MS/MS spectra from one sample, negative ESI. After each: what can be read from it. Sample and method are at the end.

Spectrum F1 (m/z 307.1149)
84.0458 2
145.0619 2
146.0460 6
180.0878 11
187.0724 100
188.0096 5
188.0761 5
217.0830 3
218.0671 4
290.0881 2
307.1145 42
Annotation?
Composition C11H19N2O8-; not identified further. Confidence 0.90. CE 10.
Peak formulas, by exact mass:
146.0460: C5H8NO4- loss of C6H11NO4
180.0878: C6H14NO5- loss of C5H5NO3
187.0724: C7H11N2O4- loss of C4H8O4
218.0671: C8H12NO6- loss of C3H7NO2
307.1145: C11H19N2O8- (precursor)

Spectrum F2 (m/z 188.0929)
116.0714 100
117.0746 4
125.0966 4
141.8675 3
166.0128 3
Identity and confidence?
C8H14NO4-; most likely C8H15NO4 as [M-H]-. No structure assigned. Class: Carboxylic acids and derivatives. Confidence 0.97. CE 30.
Peak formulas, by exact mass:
116.0714: C5H10NO2- loss of C3H4O2

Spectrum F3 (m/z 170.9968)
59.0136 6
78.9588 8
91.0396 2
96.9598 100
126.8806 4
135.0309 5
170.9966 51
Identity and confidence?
Composition C3H7O6S-; not identified further. Class: Organic sulfuric acids and derivatives. Confidence 1.00. CE 30.
Peak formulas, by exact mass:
59.0136: C2H3O2- loss of CH4O4S
96.9598: HO4S- loss of C3H6O2
170.9966: C3H7O6S- (precursor)

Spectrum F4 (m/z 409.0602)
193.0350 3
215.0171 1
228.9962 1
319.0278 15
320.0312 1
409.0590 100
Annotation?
C18H17O9S- fits the precursor and fragments; [M-H]- of C18H18O9S. Structure not assigned. CE 10.
Peak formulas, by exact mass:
193.0350: C6H9O7-
319.0278: C15H11O6S- loss of C3H6O3
409.0590: C18H17O9S- (precursor)

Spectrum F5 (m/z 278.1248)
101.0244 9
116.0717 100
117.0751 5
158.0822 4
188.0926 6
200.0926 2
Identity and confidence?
Composition C11H20NO7-; not identified further. Confidence 1.00. CE 20.
Peak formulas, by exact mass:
101.0244: C4H5O3- loss of C7H15NO4
116.0717: C5H10NO2- loss of C6H10O5
188.0926: C8H14NO4- loss of C3H6O3

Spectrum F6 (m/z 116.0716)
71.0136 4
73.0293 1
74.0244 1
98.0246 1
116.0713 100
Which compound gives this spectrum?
C5H10NO2-; most likely C5H11NO2 as [M-H]-. No structure assigned. Confidence 0.97. CE 10.
Peak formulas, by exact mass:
71.0136: C3H3O2- loss of C2H7N
73.0293: C3H5O2- loss of C2H5N
74.0244: C2H4NO2- loss of C3H6
116.0713: C5H10NO2- (precursor)

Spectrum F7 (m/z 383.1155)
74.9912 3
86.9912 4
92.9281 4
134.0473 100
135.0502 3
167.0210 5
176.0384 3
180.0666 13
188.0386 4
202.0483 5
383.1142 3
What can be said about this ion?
S-adenosylhomocysteine, C14H20N6O5S, [M-H]-, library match (level 2). SMILES Nc1ncnc2c1ncn2C1OC(CSCCC(N)C(=O)O)C(O)C1O. Class: 5-deoxyribonucleosides. CE 30.
Peak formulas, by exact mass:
74.9912: C2H3OS-
86.9912: C3H3OS-
134.0473: C5H4N5- deprotonated adenine
176.0384: C6H10NO3S-
188.0386: C7H10NO3S- loss of C7H9N5O2
383.1142: C14H19N6O5S- (precursor)

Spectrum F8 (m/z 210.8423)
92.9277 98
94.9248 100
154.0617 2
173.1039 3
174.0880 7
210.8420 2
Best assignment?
Unassigned. CE 10.

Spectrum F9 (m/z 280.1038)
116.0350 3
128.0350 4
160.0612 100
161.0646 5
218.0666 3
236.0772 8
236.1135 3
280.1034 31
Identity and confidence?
C10H18NO8-; most likely C10H19NO8 as [M-H]-. No structure assigned. Confidence 0.97. CE 10.
Structure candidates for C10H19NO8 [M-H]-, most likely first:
CC(O)C(NC(C=O)C(O)C(O)C(O)CO)C(=O)O (in silico): 11%
not listed: 89%
Peak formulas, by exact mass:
160.0612: C6H10NO4- loss of C4H8O4
236.0772: C8H14NO7- loss of C2H4O
280.1034: C10H18NO8- (precursor)

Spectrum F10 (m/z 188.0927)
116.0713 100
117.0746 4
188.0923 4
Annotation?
C8H14NO4-; most likely C8H15NO4 as [M-H]-. No structure assigned. Class: Carboxylic acids and derivatives. Confidence 0.98. CE 10.
Peak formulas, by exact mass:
116.0713: C5H10NO2- loss of C3H4O2
188.0923: C8H14NO4- (precursor)

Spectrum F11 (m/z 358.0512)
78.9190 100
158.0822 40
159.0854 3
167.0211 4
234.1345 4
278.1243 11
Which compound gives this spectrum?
Unknown. CE 20.

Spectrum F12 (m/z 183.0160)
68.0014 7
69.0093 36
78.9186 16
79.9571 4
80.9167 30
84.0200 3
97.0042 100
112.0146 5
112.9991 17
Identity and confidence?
Composition C5H3N4O4-; not identified further. Confidence 1.00. CE 50.
Peak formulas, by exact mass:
69.0093: C2HN2O- loss of C3H2N2O3
97.0042: C3HN2O2- loss of C2H2N2O2
112.0146: C3H2N3O2- loss of C2HNO2
112.9991: C3HN2O3- loss of C2H2N2O

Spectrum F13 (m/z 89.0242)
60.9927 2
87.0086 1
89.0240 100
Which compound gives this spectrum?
C3H5O3-; most likely C3H6O3 as [M-H]-. No structure assigned. Confidence 0.93. CE 10.
Structure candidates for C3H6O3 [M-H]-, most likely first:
Glyceraldehyde, O=CC(O)CO: 15%
Lactic acid, CC(O)C(=O)O: 13%
2-hydroperoxypropanal, CC(C=O)OO: 8%
2-hydroxy-2-methoxyacetaldehyde, COC(O)C=O: 5%
monoethyl carbonate, CCOC(=O)O: 4%
not listed: 55%
Peak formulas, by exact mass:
60.9927: CHO3- loss of C2H4
89.0240: C3H5O3- (precursor)

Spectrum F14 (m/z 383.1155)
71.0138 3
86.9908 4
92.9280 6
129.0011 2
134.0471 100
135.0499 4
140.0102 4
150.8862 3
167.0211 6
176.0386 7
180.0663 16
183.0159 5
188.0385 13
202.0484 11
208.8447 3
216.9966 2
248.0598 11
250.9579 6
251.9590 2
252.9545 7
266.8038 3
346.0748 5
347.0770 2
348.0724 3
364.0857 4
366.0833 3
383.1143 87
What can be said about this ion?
C14H20N6O5S, [M-H]-: S-adenosylhomocysteine or an isomer (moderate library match). Nc1ncnc2c1ncn2C1OC(CSCCC(N)C(=O)O)C(O)C1O. Belongs to 5-deoxyribonucleosides. CE 20.
Peak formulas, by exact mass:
71.0138: C3H3O2-
86.9908: C3H3OS-
129.0011: C5H5O2S-
134.0471: C5H4N5-
176.0386: C6H10NO3S-
188.0385: C7H10NO3S- loss of C7H9N5O2
383.1143: C14H19N6O5S- (precursor)

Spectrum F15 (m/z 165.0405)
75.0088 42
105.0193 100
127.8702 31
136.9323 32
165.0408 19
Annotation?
Composition C5H9O6-; not identified further. Confidence 0.99. CE 25.
Peak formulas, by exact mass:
75.0088: C2H3O3- loss of C3H6O3
105.0193: C3H5O4- loss of C2H4O2
165.0408: C5H9O6- (precursor)

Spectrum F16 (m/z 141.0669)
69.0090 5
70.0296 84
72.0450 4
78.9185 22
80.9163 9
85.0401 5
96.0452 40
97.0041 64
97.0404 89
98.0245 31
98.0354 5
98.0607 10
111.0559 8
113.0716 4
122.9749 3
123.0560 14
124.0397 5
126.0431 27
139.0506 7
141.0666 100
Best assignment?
Composition C6H9N2O2-; not identified further. Confidence 1.00. CE 25.
Peak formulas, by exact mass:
69.0090: C2HN2O- loss of C4H8O
70.0296: C3H4NO- loss of C3H5NO
85.0401: C3H5N2O- loss of C3H4O
96.0452: C5H6NO- loss of CH3NO
97.0041: C3HN2O2- loss of C3H8
97.0404: C4H5N2O- loss of C2H4O
98.0245: C4H4NO2- loss of C2H5N
98.0607: C5H8NO- loss of HNCO
111.0559: C5H7N2O- loss of CH2O
113.0716: C5H9N2O- loss of CO
123.0560: C6H7N2O- loss of H2O
124.0397: C6H6NO2- loss of NH3
126.0431: C5H6N2O2-•
141.0666: C6H9N2O2- (precursor)

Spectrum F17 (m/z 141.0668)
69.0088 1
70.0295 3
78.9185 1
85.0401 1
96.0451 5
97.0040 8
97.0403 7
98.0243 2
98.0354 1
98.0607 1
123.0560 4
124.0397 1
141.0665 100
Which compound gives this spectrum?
C6H9N2O2-; most likely C6H10N2O2 as [M-H]-. No structure assigned. Confidence 0.99. CE 10.
Structure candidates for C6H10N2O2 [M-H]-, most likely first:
Cyclo(-Ala-Ala), CC1NC(=O)C(C)NC1=O: 34%
not listed: 66%
Peak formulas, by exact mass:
69.0088: C2HN2O- loss of C4H8O
70.0295: C3H4NO- loss of C3H5NO
85.0401: C3H5N2O- loss of C3H4O
96.0451: C5H6NO- loss of CH3NO
97.0040: C3HN2O2- loss of C3H8
97.0403: C4H5N2O- loss of C2H4O
98.0243: C4H4NO2- loss of C2H5N
98.0607: C5H8NO- loss of HNCO
123.0560: C6H7N2O- loss of H2O
124.0397: C6H6NO2- loss of NH3
141.0665: C6H9N2O2- (precursor)

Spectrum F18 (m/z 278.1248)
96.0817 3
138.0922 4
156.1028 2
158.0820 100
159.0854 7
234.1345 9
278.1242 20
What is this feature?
Composition C11H20NO7-; not identified further. Class: Carboxylic acids and derivatives. Confidence 0.99. CE 10.
Peak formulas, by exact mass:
158.0820: C7H12NO3- loss of C4H8O4
234.1345: C10H20NO5- loss of CO2
278.1242: C11H20NO7- (precursor)

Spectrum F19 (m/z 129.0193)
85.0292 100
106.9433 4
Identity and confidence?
C5H5O4-; most likely C5H6O4 as [M-H]-. No structure assigned. Confidence 0.98. CE 50.
Structure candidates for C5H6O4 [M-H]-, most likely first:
Itaconic acid, C=C(CC(=O)O)C(=O)O: 26%
Citraconic acid, CC(=CC(=O)O)C(=O)O: 12%
not listed: 62%
Peak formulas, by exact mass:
85.0292: C4H5O2- loss of CO2

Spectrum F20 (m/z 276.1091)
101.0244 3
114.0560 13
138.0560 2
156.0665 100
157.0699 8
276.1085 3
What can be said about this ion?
C11H18NO7-; most likely C11H19NO7 as [M-H]-. No structure assigned. Confidence 0.93. CE 20.
Structure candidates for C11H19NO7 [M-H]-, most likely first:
O=C(O)C1CCCN1C1OC(CO)C(O)C(O)C1O: 28%
O=C(O)C1CCCN1C1C(O)OC(CO)C(O)C1O: 12%
O=C(O)C1CCCN1C1(CO)OC(CO)C(O)C1O: 4%
not listed: 56%
Peak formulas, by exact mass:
114.0560: C5H8NO2- loss of C6H10O5
156.0665: C7H10NO3- loss of C4H8O4
276.1085: C11H18NO7- (precursor)

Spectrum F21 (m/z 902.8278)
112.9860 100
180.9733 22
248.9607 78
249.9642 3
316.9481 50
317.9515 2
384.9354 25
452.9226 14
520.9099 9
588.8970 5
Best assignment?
Unassigned. CE 20.

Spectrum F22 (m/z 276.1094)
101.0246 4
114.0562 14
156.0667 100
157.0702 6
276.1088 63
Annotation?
C11H18NO7-; most likely C11H19NO7 as [M-H]-. No structure assigned. Confidence 0.93. CE 10.
Structure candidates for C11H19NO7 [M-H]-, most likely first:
O=C(O)C1CCCN1C1OC(CO)C(O)C(O)C1O: 28%
O=C(O)C1CCCN1C1C(O)OC(CO)C(O)C1O: 12%
O=C(O)C1CCCN1C1(CO)OC(CO)C(O)C1O: 4%
not listed: 56%
Peak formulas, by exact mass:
101.0246: C4H5O3- loss of C7H13NO4
114.0562: C5H8NO2- loss of C6H10O5
156.0667: C7H10NO3- loss of C4H8O4
276.1088: C11H18NO7- (precursor)

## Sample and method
Source given for the study: Homo sapiens
Title: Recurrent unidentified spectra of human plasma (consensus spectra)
